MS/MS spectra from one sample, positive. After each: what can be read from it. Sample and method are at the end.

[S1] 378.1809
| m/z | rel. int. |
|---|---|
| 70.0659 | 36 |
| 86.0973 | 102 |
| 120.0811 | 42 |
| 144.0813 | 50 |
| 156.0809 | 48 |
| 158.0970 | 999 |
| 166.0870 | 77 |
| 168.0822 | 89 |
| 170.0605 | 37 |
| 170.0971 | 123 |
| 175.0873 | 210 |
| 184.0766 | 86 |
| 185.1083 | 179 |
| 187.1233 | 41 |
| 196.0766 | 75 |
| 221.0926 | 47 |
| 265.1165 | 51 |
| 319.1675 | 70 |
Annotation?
Likely formula C22H23N3O3 ([M+H]+, ion C22H24N3O3+). Confidence 0.99. Retention 9.4 min.

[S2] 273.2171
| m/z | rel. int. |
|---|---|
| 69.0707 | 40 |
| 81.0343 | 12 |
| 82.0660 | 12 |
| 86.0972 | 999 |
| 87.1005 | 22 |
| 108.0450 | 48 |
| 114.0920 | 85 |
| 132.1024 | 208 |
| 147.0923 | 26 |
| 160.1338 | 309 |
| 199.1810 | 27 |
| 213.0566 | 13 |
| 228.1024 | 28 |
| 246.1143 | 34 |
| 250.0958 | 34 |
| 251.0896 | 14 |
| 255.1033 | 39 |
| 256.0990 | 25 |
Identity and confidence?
Likely formula C14H28N2O3 ([M+H]+, ion C14H29N2O3+). Likely class: Carboxylic acids and derivatives. Confidence 0.99. Retention 9.4 min.

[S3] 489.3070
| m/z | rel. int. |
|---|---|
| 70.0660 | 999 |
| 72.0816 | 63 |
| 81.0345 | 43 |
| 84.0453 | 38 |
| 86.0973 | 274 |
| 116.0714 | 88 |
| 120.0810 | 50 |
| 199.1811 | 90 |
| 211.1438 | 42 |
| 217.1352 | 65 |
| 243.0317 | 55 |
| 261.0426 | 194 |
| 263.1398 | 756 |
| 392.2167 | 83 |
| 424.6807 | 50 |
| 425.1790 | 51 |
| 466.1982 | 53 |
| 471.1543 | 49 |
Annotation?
Likely formula C26H40N4O5 ([M+H]+, ion C26H41N4O5+). Likely class: Polypeptides. Confidence 0.95. Retention 9.4 min.
Candidates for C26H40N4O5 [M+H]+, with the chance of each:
  CCC(C)C(NC(=O)C(N)CC(C)C)C(=O)N1CCCC1C(=O)NC(Cc1ccccc1)C(=O)O (in silico), p=0.07
  CC(C)CC(N)C(=O)NC(CC(C)C)C(=O)N1CCCC1C(=O)NC(Cc1ccccc1)C(=O)O (in silico), p=0.05
  CCC(C)C(N)C(=O)NC(C(=O)N1CCCC1C(=O)NC(Cc1ccccc1)C(=O)O)C(C)CC (in silico), p=0.04
  CCC(C)C(N)C(=O)NC(CC(C)C)C(=O)N1CCCC1C(=O)NC(Cc1ccccc1)C(=O)O (in silico), p=0.03
  none of these, p=0.81

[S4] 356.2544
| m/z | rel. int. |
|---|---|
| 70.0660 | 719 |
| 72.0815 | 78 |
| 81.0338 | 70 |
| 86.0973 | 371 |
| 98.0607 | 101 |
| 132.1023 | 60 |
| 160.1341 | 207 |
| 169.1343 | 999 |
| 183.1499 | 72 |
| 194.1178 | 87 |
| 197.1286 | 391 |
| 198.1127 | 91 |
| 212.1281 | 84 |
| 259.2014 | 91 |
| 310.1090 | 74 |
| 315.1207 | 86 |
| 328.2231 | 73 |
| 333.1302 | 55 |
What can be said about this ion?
Likely formula C18H33N3O4 ([M+H]+, ion C18H34N3O4+). Confidence 0.98. Retention 9.4 min.

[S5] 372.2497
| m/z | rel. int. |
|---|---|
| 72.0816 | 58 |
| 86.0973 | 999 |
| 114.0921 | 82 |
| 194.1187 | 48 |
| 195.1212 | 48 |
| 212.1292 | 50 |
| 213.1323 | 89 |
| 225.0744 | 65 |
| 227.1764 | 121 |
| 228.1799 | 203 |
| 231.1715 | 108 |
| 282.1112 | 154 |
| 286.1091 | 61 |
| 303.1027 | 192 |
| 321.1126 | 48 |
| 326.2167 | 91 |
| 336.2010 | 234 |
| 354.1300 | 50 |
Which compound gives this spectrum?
Likely formula C18H33N3O5 ([M+H]+, ion C18H34N3O5+). Confidence 0.99. Retention 9.4 min.

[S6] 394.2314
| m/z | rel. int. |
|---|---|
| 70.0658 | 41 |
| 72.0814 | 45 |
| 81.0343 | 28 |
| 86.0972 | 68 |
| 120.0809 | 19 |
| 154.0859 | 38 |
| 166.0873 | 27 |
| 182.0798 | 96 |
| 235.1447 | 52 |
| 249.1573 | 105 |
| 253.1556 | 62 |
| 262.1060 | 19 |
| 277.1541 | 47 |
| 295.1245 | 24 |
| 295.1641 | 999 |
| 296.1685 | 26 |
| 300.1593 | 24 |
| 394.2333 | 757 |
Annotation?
Likely formula C18H33N3O5 ([M+Na]+, ion C18H33N3NaO5+). Confidence 0.98. Retention 9.5 min.

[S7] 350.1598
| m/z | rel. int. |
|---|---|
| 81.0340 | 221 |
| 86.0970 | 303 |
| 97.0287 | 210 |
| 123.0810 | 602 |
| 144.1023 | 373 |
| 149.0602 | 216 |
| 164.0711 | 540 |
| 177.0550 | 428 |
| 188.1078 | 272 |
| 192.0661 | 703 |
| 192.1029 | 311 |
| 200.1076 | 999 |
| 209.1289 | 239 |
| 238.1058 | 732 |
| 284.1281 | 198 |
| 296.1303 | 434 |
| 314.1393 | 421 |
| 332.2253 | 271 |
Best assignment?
Likely formula C18H23NO6 ([M+H]+, ion C18H24NO6+). Confidence 0.95. Retention 9.5 min.

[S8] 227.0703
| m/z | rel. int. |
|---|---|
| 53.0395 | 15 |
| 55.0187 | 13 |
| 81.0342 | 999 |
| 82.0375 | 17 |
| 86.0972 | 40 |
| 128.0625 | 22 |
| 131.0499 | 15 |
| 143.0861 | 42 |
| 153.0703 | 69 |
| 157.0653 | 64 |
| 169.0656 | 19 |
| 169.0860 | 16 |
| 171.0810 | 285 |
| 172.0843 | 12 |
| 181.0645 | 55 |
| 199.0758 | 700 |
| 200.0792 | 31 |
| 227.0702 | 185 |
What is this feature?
Main product ions: 199.0758 C13H11O2+, 81.0342 C5H5O+. Composition C14H11O3+; not identified further. Confidence 1.00. Retention 9.5 min.

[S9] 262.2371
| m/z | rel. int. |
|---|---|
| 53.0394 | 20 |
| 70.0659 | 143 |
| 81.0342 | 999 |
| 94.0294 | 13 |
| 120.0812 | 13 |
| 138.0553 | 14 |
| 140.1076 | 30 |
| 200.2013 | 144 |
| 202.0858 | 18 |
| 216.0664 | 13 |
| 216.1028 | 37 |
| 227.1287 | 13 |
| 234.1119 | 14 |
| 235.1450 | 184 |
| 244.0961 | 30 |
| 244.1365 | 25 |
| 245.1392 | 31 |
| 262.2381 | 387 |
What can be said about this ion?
Composition C14H32NO3+; not identified further. Confidence 0.96. Retention 9.5 min.

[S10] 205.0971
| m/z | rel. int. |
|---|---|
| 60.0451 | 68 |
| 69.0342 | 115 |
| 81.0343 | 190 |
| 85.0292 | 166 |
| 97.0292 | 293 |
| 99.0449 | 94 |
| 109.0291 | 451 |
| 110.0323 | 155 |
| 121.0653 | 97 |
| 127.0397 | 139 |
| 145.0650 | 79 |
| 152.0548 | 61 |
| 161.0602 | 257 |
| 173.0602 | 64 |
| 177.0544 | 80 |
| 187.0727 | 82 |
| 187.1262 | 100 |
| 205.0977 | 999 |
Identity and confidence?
Composition C11H13N2O2+; not identified further. Confidence 1.00. Retention 9.5 min.

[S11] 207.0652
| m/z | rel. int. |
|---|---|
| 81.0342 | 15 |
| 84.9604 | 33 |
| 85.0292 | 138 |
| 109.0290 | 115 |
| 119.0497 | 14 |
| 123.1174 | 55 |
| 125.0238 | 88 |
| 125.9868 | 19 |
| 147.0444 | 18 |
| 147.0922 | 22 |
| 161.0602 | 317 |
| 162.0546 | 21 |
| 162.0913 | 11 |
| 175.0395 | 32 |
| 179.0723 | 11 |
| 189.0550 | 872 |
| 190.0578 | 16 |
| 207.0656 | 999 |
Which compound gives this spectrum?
Likely formula C11H10O4 ([M+H]+, ion C11H11O4+). Confidence 0.74. Retention 9.5 min.

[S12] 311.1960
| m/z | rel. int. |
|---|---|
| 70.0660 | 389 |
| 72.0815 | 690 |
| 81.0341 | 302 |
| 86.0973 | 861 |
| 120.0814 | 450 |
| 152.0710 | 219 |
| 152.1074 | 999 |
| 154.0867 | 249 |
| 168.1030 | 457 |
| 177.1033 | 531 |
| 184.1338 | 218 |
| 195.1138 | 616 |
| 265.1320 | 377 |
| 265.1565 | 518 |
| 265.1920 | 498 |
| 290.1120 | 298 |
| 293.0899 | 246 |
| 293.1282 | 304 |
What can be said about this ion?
Ion formula probably C16H27N2O4+. Confidence 0.57. Retention 9.5 min.

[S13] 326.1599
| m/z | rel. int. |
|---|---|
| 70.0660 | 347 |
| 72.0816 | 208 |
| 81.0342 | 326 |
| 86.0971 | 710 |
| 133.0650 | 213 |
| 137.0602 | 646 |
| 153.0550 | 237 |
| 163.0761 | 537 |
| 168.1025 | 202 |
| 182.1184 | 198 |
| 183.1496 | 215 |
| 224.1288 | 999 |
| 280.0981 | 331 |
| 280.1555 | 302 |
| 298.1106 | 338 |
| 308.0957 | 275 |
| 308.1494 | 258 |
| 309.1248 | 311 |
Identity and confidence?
Composition C16H24NO6+; not identified further. Confidence 0.99. Retention 9.5 min.

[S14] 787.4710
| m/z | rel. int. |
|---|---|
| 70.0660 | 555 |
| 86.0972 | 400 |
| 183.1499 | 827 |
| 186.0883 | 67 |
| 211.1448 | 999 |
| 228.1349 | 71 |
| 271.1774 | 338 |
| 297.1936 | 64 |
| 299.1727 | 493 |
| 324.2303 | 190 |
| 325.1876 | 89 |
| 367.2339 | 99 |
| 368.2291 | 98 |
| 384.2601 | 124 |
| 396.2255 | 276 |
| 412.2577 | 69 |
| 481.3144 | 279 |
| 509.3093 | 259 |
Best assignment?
Main product ions: 299.1727 C13H23N4O4+, 211.1448 C11H19N2O2+, 183.1499 C10H19N2O+, 70.0660 C4H8N+. Likely formula C39H62N8O9 ([M+H]+, ion C39H63N8O9+). Confidence 0.96. Retention 9.5 min.

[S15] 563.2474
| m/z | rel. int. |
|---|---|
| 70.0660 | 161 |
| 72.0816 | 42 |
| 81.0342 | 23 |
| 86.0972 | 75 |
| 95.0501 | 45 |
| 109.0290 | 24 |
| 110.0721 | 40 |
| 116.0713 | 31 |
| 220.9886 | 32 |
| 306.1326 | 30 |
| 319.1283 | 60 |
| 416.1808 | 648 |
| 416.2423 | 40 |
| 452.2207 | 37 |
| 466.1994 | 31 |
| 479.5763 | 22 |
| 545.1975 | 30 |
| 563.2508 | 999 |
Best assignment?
Likely formula C28H36N4O7 ([M+Na]+, ion C28H36N4NaO7+). Confidence 0.94. Retention 9.5 min.

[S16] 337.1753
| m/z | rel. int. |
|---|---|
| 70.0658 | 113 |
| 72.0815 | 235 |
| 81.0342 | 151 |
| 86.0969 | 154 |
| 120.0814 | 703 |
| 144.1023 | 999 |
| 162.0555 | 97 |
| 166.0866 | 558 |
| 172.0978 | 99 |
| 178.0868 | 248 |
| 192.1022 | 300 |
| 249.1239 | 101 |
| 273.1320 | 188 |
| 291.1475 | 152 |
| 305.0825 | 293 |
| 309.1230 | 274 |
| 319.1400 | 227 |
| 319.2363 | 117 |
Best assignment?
Likely formula C17H24N2O5 ([M+H]+, ion C17H25N2O5+). Likely class: Carboxylic acids and derivatives. Confidence 0.94. Retention 9.5 min.

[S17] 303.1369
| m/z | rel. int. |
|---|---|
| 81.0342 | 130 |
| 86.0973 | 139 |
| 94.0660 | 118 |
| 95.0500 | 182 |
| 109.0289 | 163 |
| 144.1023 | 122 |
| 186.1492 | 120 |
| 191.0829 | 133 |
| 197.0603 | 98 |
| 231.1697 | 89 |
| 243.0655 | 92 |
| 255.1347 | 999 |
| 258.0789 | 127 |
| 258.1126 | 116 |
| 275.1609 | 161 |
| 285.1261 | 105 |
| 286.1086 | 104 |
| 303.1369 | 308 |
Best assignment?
Formula only (level 4): ion C13H23N2O4S+; adduct uncertain. Retention 9.5 min.

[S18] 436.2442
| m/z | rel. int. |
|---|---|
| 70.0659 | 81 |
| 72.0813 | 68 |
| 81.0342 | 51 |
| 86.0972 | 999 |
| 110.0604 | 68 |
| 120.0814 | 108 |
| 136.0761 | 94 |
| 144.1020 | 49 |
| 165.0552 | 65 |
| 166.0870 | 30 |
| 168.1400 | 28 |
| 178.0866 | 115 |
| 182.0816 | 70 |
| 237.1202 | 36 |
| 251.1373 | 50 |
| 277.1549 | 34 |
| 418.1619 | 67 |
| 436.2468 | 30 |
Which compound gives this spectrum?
Composition C22H34N3O6+; not identified further. This ion alone may not settle the call. Confidence 0.92. Retention 9.5 min.

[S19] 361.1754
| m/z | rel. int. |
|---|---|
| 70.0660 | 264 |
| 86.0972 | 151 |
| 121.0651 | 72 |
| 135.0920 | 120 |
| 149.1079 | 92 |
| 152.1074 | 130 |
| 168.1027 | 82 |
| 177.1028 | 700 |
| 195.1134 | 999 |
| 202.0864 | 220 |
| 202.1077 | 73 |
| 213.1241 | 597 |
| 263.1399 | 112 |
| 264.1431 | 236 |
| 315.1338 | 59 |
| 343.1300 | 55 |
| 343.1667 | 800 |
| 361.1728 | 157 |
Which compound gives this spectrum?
Likely formula C19H24N2O5 ([M+H]+, ion C19H25N2O5+). Likely class: Carboxylic acids and derivatives. Confidence 0.96. Retention 9.6 min.

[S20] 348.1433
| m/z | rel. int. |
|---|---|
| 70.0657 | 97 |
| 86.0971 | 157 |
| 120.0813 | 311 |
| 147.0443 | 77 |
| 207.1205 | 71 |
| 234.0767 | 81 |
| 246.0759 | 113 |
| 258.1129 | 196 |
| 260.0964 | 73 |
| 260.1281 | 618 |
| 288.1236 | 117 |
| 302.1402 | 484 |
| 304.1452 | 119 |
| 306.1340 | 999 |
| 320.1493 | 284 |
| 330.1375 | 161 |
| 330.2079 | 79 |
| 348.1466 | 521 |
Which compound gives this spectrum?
Likely formula C18H21NO6 ([M+H]+, ion C18H22NO6+). Confidence 0.96. Retention 9.6 min.

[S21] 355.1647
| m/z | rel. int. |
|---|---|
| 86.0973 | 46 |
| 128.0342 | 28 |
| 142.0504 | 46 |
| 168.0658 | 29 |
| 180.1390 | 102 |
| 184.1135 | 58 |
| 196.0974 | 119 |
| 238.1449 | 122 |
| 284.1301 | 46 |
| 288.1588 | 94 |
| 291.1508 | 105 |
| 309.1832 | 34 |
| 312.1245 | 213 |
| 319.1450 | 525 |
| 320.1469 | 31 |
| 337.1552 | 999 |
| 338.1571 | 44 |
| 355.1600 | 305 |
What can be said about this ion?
Fragments: 337.1552 C20H21N2O3+, 319.1450 C20H19N2O2+, 312.1245 C18H18NO4+. Likely formula C20H22N2O4 ([M+H]+, ion C20H23N2O4+). Confidence 0.75. Retention 9.6 min.

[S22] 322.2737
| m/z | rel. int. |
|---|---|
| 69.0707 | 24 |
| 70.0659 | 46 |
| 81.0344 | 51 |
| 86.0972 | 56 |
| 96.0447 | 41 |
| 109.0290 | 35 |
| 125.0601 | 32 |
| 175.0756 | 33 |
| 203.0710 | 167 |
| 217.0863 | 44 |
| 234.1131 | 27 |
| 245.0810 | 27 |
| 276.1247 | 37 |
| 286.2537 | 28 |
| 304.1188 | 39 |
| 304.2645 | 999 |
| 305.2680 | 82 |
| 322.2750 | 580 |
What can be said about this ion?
Fragment formulas: 304.2645 C20H34NO+, 86.0972 C5H12N+, 81.0344 C5H5O+. Likely formula C20H35NO2 ([M+H]+, ion C20H36NO2+). Confidence 0.85. Retention 9.6 min.

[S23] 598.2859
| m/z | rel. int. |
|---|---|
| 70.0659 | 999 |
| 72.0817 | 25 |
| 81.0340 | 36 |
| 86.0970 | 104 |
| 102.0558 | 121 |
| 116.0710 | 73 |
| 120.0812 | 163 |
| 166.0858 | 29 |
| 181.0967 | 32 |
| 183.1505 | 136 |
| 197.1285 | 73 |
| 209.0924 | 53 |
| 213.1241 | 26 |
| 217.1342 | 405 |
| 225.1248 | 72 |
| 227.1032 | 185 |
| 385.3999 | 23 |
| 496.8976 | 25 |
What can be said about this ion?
Composition C30H40N5O8+; not identified further. Likely class: Carboxylic acids and derivatives. Confidence 0.97. Retention 9.6 min.

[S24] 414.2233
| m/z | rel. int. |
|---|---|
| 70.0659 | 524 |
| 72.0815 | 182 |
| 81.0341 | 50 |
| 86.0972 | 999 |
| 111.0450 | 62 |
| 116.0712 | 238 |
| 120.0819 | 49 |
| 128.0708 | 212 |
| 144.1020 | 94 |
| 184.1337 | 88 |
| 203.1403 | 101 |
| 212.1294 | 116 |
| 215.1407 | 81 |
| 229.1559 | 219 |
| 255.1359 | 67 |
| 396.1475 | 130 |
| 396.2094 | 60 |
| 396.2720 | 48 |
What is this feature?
Peaks explained: 116.0712 C5H10NO2+, 86.0972 C5H12N+, 70.0659 C4H8N+. Formula only (level 4): C19H31N3O7, [M+H]+. Retention 9.6 min.

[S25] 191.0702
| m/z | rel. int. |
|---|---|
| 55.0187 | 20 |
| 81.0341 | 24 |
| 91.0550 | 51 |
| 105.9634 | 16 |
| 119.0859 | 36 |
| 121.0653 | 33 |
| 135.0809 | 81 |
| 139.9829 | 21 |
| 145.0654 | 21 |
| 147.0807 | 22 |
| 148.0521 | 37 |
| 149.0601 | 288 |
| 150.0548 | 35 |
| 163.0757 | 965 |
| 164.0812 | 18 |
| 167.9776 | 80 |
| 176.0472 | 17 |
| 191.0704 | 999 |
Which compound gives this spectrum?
Composition C11H11O3+; not identified further. Confidence 1.00. Retention 9.6 min.

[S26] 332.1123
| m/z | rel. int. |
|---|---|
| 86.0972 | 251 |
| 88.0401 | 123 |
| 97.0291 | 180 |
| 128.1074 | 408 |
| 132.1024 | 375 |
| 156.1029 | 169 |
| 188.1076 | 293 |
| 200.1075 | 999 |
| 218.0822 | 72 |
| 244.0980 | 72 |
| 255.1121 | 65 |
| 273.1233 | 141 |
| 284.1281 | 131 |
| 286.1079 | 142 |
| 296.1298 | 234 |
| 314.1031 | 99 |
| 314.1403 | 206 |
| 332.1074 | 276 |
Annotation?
Fragments: 200.1075 C13H14NO+, 188.1076 C12H14NO+, 86.0972 C5H12N+. Likely formula C17H17NO6 ([M+H]+, ion C17H18NO6+). Confidence 0.84. Retention 9.7 min.

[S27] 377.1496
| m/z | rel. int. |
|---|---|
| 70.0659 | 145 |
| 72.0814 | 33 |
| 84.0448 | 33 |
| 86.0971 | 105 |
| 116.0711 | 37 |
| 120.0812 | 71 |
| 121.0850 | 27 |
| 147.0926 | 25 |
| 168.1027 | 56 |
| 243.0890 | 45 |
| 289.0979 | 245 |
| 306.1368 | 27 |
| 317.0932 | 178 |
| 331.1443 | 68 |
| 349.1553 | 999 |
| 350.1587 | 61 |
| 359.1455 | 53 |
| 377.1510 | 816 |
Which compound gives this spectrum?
Main product ions: 349.1553 C21H21N2O3+, 289.0979 C18H13N2O2+. Best formula C22H20N2O4 as [M+H]+; not identified further. Retention 9.7 min.

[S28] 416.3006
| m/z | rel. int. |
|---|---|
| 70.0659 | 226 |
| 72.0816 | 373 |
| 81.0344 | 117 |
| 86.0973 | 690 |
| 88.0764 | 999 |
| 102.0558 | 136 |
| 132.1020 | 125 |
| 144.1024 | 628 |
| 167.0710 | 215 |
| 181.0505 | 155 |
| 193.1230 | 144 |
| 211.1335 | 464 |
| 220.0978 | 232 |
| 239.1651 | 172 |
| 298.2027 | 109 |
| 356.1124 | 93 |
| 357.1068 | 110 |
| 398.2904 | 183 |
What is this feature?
Assigned ions: 220.0978 C12H14NO3+, 211.1335 C12H19O3+, 144.1024 C7H14NO2+, 88.0764 C4H10NO+, 86.0973 C5H12N+, 72.0816 C4H10N+. Likely formula C22H41NO6 ([M+H]+, ion C22H42NO6+). Confidence 0.83. Retention 9.7 min.

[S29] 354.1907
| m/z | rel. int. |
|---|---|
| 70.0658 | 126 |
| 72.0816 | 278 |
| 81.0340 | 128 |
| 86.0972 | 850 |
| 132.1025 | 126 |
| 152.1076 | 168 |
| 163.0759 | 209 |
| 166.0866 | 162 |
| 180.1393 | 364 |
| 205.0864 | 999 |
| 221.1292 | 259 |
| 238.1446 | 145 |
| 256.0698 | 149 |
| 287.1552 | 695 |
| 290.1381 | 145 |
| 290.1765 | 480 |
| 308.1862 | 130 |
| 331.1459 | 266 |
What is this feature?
Likely formula C18H27NO6 ([M+H]+, ion C18H28NO6+). Likely class: Carboxylic acids and derivatives. Confidence 0.96. Retention 9.7 min.

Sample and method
Source given for the study: cereal vinegar sediment (food)
MS platform: Q Exactive HF-X
Method: positive mode, HSS T3, Q Exactive HF-X
Material: cereal vinegar sediment
Extract: 80% methanol
Project: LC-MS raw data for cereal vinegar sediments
Tags: cereal vinegar sediment, LC-MS
MassIVE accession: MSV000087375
